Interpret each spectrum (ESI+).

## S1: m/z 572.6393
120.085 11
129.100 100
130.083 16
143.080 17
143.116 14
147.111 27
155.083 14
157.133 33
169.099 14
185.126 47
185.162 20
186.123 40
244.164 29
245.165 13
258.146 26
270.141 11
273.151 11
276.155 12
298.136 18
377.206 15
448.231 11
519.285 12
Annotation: Unassigned. Retention time: 3.0 min.

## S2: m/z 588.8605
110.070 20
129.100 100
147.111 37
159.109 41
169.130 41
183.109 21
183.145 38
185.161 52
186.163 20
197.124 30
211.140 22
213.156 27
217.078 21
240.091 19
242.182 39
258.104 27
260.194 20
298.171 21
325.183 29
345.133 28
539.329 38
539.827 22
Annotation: Unknown. Retention time: 4.2 min.

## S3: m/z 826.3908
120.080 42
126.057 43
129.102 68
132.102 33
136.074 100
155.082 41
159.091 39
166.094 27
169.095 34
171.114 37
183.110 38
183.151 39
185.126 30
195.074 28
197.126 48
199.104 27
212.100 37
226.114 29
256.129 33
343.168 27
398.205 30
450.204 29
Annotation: Unassigned. Retention time: 5.7 min.

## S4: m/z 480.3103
121.101 2 C9H13+
135.116 2 C10H15+
155.010 4 C3H8O5P+
216.063 3
265.251 3 C18H33O+
308.294 16 C20H38NO+ (C3H9O6P lost)
309.297 3
339.290 100 C21H39O3+ (C2H8NO4P lost)
340.292 22
341.294 3
Annotation: C23H46NO7P, seen as [M+H]+: LPE 18:1. Retention time: 8.9 min.

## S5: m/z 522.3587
104.108 21 C5H14NO+
125.000 7 C2H6O4P+
184.075 100
185.077 6
258.111 3
339.289 5 C21H39O3+ (C5H14NO4P lost)
504.346 5 C26H51NO6P+ (H2O lost)
522.357 22 C26H53NO7P+ precursor
Annotation: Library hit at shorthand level: LPC 18:1 | C26H52NO7P | [M+H]+. Double-bond position and branching are not determined. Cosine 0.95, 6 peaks. Retention time: 8.9 min.

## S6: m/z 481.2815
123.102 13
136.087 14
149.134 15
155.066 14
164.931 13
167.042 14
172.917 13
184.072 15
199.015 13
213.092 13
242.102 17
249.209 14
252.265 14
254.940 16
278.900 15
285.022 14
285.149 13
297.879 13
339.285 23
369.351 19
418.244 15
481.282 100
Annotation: Unknown. Retention time: 13.0 min.

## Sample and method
Organism: Homo sapiens
Instrument: maXis
Preparation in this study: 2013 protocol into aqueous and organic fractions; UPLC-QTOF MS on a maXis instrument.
This injection: method: aqueous extract, maXis; material: gastrointestinal mucosal biopsy or stool
Project: Human dataset
Tags: Human, Gastrointestinal tract
Accession: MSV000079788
